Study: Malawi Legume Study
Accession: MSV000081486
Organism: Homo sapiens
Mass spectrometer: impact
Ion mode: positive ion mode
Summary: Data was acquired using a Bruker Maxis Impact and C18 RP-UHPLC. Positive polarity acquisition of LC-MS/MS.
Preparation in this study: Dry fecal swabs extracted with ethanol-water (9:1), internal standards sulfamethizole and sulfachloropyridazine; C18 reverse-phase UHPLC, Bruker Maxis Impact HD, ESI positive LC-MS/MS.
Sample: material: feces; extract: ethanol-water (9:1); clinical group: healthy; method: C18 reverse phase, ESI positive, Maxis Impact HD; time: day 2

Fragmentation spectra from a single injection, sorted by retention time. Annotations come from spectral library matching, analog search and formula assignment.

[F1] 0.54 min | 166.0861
84.960	4
109.076	3
120.081	100 = C8H10N+ phenylalanine immonium
121.085	5
131.051	4
143.997	3
149.059	6 = C9H9O2+ (NH3 lost)
166.085	39 = precursor
Best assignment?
Best structure, with high confidence: Phenylalanine, NC(Cc1ccccc1)C(=O)O (C9H11NO2, [M+H]+). Likely class: Carboxylic acids and derivatives. (p = 0.92).
Structure candidates for C9H11NO2 [M+H]+, most likely first: Phenylalanine, NC(Cc1ccccc1)C(=O)O 0.92; other 0.08

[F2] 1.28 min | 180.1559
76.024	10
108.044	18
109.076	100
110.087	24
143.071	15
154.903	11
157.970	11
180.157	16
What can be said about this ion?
No annotation.

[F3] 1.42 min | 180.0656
84.963	5
102.969	6
105.034	100 = C7H5O+ (C2H5NO2 lost)
109.076	18
134.940	5
139.039	6 = C7H7O3+ (C2H3N lost)
146.018	6
162.047	6
162.092	5
174.983	4
180.063	14
Which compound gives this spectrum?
Composition C9H10NO3+; not identified further. (p = 0.99)

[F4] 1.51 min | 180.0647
105.033	100 = C7H5O+ (C2H5NO2 lost)
109.074	4
139.957	10
144.102	4
162.053	6
180.067	14 = precursor
Identity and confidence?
Composition C9H10NO3+; not identified further. (p = 1.00)

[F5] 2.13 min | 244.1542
86.064	13
105.031	5
112.079	6
126.085	4
142.072	7
147.991	10
149.008	4
151.091	4
191.028	6
197.032	5
198.099	6
198.148	100 = C11H20NO2+ (CH2O2 lost)
199.156	13
202.051	14
205.178	6
207.135	5
217.162	5
226.150	5
228.969	6
244.154	41 = precursor
Best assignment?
Composition C12H22NO4+; not identified further. (p = 0.93)

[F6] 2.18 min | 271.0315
92.050	10 = C6H6N+ (C3H5N3O2S2 lost)
108.044	12 = C6H6NO+ (C3H5N3OS2 lost)
116.028	4 = C3H6N3S+ (C6H5NO2S lost)
156.011	100 = C6H6NO2S+ (C3H5N3S lost)
157.016	6
158.007	3
271.032	48 = precursor
What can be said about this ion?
Level 2: sulfamethizole | C9H10N4O2S2 | [M+H]+ | Cc1nnc(NS(=O)(=O)c2ccc(N)cc2)s1. (Benzene and substituted derivatives)

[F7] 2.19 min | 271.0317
92.050	13 = C6H6N+ (C3H5N3O2S2 lost)
108.044	17 = C6H6NO+ (C3H5N3OS2 lost)
116.027	4 = C3H6N3S+ (C6H5NO2S lost)
156.011	100 = C6H6NO2S+ (C3H5N3S lost)
157.014	7
158.008	2
271.031	51 = precursor
What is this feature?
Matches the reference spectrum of sulfamethizole. Formula C9H10N4O2S2, ion [M+H]+, structure Cc1nnc(NS(=O)(=O)c2ccc(N)cc2)s1.

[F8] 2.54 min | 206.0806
77.037	4
84.960	10
109.098	4
115.055	15 = C9H7+ (C2H5NO3 lost)
118.063	18
130.065	48 = C9H8N+ indolylmethyl (quinolinium)
131.072	12
132.081	23 = C9H10N+ (C2H2O3 lost)
139.017	7
141.096	5
142.059	7
143.073	6
144.085	4
145.084	5
146.059	29
160.073	37
170.059	32 = C11H8NO+ (2 H2O lost)
182.973	5
188.072	47 = C11H10NO2+ (H2O lost)
189.074	7
197.012	4
206.083	100 = precursor
What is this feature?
Putatively Indolelactic acid (C11H11NO3, [M+H]+): O=C(O)C(O)Cc1c[nH]c2ccccc12

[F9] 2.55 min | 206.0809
102.971	4
117.058	4
118.065	47 = C8H8N+ (C3H4O3 lost)
130.066	29 = C9H8N+ indolylmethyl (quinolinium)
131.071	17
132.079	7
142.064	6 = C10H8N+ (CH2O2 + H2O lost)
143.071	8
144.079	3
146.061	14 = C9H8NO+ (C2H4O2 lost)
160.075	63 = C10H10NO+ (CH2O2 lost)
161.080	8
170.058	5
171.069	3
182.981	3
185.020	3
188.073	63
189.076	5
195.049	2
197.011	3
202.984	4
206.080	100 = precursor
Which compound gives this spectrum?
Indolelactic acid, C11H11NO3, [M+H]+, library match (level 2). SMILES O=C(O)C(O)Cc1c[nH]c2ccccc12

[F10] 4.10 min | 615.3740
121.102	4 = C9H13+
129.090	12 = C7H13O2+
185.135	5
204.090	5
213.165	8 = C16H21+
227.181	9 = C17H23+
239.178	5
241.192	4
255.215	4
323.275	5 = C24H35+
349.287	6
367.295	18
368.306	5
385.310	100 = C26H41O2+
386.315	26
403.321	58 = C26H43O3+
404.322	23
421.333	23 = C26H45O4+ (C6H10O7 lost)
439.343	5 = C26H47O5+ (C6H8O6 lost)
561.339	14 = C32H49O8+ (3 H2O lost)
579.353	11 = C32H51O9+ (2 H2O lost)
580.354	5
What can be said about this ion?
Likely formula C32H54O11 ([M+H]+, ion C32H55O11+). Likely class: Steroids and steroid derivatives. (p = 0.96)

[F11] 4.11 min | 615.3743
107.085	5 = C8H11+
129.092	8 = C7H13O2+
173.134	6
201.163	5 = C15H21+
246.920	6
255.210	10 = C19H27+
307.240	5 = C23H31+
349.295	5 = C19H41O5+
367.297	9
385.311	100 = C26H41O2+
386.316	28
387.311	5 = C22H43O5+
403.322	51 = C26H43O3+
404.321	19
421.330	16 = C26H45O4+ (C6H10O7 lost)
422.333	7
561.339	21 = C32H49O8+ (3 H2O lost)
562.342	6
571.259	15
579.352	12 = C32H51O9+ (2 H2O lost)
580.359	8
597.367	5 = C32H53O10+ (H2O lost)
Best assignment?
Likely formula C32H54O11 ([M+H]+, ion C32H55O11+). Likely class: Steroids and steroid derivatives. (p = 0.91).
Structure candidates for C32H54O11 [M+H]+, most likely first: CC(CCC(CCO)OC1OC(C(=O)O)C(O)C(O)C1O)C1CCC2C3C(O)CC4CC(O)CCC4(C)C3CC(O)C12C (in silico) 0.06; CC(O)C(O)CCC(C)C1CCC2C3C(O)CC4CC(OC5OC(C(=O)O)C(O)C(O)C5O)CCC4(C)C3CC(O)C12C (in silico) 0.05; other 0.89

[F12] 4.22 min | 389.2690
95.087	6 = C7H11+
143.086	5 = C11H11+
145.101	6 = C11H13+
157.100	7 = C12H13+
171.115	6
183.119	6
193.123	6 = C12H17O2+ (C12H20O2 lost)
195.137	6 = C12H19O2+ (C12H18O2 lost)
209.131	8 = C16H17+ (C8H20O4 lost)
225.161	6
227.145	5 = C16H19O+ (C8H18O3 lost)
245.150	13
271.169	9 = C18H23O2+ (C6H14O2 lost)
311.199	7 = C21H27O2+ (C3H10O2 lost)
317.226	10 = C24H29+ (H8O4 lost)
335.237	39 = C24H31O+ (3 H2O lost)
336.243	8
353.247	100 = C24H33O2+ (2 H2O lost)
354.250	22
371.259	55 = C24H35O3+ (H2O lost)
372.260	15
389.269	68 = precursor
Which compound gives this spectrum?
Composition C24H37O4+; not identified further. Likely class: Steroids and steroid derivatives. (p = 1.00)

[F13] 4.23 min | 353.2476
143.084	11 = C11H11+
145.101	15 = C11H13+
157.100	7 = C12H13+ (C12H20O2 lost)
170.109	8
181.099	8
185.133	7 = C14H17+ (C10H16O2 lost)
199.147	9 = C15H19+ (C9H14O2 lost)
209.131	15
211.149	11 = C16H19+ (C8H14O2 lost)
225.163	8 = C17H21+ (C7H12O2 lost)
235.145	12
236.140	8
245.153	28 = C16H21O2+ (C8H12 lost)
249.162	8
253.155	12
271.171	21 = C18H23O2+ (C6H10 lost)
297.180	16
311.199	9 = C21H27O2+ (C3H6 lost)
317.225	14 = C24H29+ (2 H2O lost)
335.235	16 = C24H31O+ (H2O lost)
336.239	8
353.248	100 = precursor
Best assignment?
Composition C24H33O2+; not identified further. Likely class: Steroids and steroid derivatives. May be an in-source fragment. (p = 1.00)

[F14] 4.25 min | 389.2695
143.084	5
157.101	7 = C12H13+
159.114	5
185.133	7 = C14H17+
193.119	11
197.130	7
213.161	7
243.137	5 = C16H19O2+ (C8H18O2 lost)
245.154	18 = C16H21O2+ (C8H16O2 lost)
246.157	7
271.168	17 = C18H23O2+ (C6H14O2 lost)
285.187	5 = C19H25O2+ (C5H12O2 lost)
311.197	6
317.226	9 = C24H29+ (H8O4 lost)
335.235	34 = C24H31O+ (3 H2O lost)
336.239	14
353.248	100 = C24H33O2+ (2 H2O lost)
354.250	26
355.259	5
371.257	68 = C24H35O3+ (H2O lost)
372.262	11
389.267	61 = precursor
Identity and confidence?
Composition C24H37O4+; not identified further. Likely class: Steroids and steroid derivatives. (p = 1.00)

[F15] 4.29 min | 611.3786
97.067	12
159.122	17
169.103	13
185.132	14 = C14H17+
199.149	11 = C15H19+
226.026	13
253.193	15
256.215	17
281.235	12
363.303	23
381.313	94 = C27H41O+
382.326	26
383.298	18 = C26H39O2+
399.326	13 = C27H43O2+
465.274	11
539.336	18 = C33H47O6+ (H8O4 lost)
557.346	67 = C33H49O7+ (3 H2O lost)
558.344	18
563.008	18
575.357	100 = C33H51O8+ (2 H2O lost)
577.352	14
594.362	12
What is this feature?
Composition C33H55O10+; not identified further. (p = 0.94)

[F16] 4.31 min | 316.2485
85.030	58 = C4H5O2+
87.032	5
102.094	3
116.007	3
144.104	5
149.062	18
155.147	4
162.108	4
189.039	3
257.037	4
257.143	3
257.177	11 = C14H25O4+ (C3H9N lost)
258.186	4
281.062	4
287.137	4
294.964	3
297.684	3
297.712	6
298.278	3
299.177	4
311.905	5
316.248	100 = precursor
Which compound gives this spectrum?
Composition C17H34NO4+; not identified further. Likely class: Fatty Acyls. (p = 1.00)

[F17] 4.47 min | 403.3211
111.082	7 = C7H11O+
127.067	6
129.094	14
145.103	12
161.133	7 = C12H17+
163.152	7
165.129	11
169.100	6 = C13H13+
217.128	9
253.193	7
254.201	8
255.218	10
317.238	6
349.283	11
359.229	9
367.302	21 = C26H39O+ (2 H2O lost)
372.218	6
374.228	6
385.312	100 = C26H41O2+ (H2O lost)
386.312	20
393.859	7
403.317	30 = precursor
Identity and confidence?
Composition C26H43O3+; not identified further. (p = 0.91)

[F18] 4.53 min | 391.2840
119.088	5
145.100	5 = C11H13+
147.114	6
149.133	4
159.119	3
161.133	7 = C12H17+
173.134	3
193.120	4
199.147	4
207.138	4
213.163	12 = C16H21+ (C8H18O4 lost)
227.180	4 = C17H23+ (C7H16O4 lost)
241.198	4
247.171	5 = C16H23O2+ (C8H16O2 lost)
261.182	4
319.244	5 = C24H31+ (H8O4 lost)
337.251	4 = C24H33O+ (3 H2O lost)
355.263	100 = C24H35O2+ (2 H2O lost)
356.269	20
373.274	28 = C24H37O3+ (H2O lost)
374.278	6
391.283	6 = precursor
Which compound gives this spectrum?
Composition C24H39O4+; not identified further. Likely class: Steroids and steroid derivatives. (p = 1.00)

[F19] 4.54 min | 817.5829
199.149	2
213.163	4
227.179	2
245.154	4 = C16H21O2+
319.241	2
337.253	4 = C24H33O+
355.263	100 = C24H35O2+
356.266	26
357.271	4
373.274	71 = C24H37O3+
374.277	18
375.280	3
391.285	6 = C24H39O4+
781.563	3
799.573	9 = C48H79O9+ (H2O lost)
800.575	5
817.583	30 = precursor
Which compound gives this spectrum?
Composition C48H81O10+; not identified further. Likely class: Steroids and steroid derivatives. (p = 1.00).
Structure candidates for C24H40O5 [2M+H]+, most likely first: cholic acid, CC(CCC(=O)O)C1CCC2C3C(O)CC4CC(O)CCC4(C)C3CC(O)C12C 0.30; other 0.70

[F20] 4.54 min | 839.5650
355.263	10
356.266	6
373.274	4
374.278	3
431.277	100
432.280	25
433.284	3
449.288	7
465.252	4 = C25H37O8+
632.411	3
632.913	3
839.566	18 = precursor
What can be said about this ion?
Composition C48H80NaO10+; not identified further. (p = 1.00)
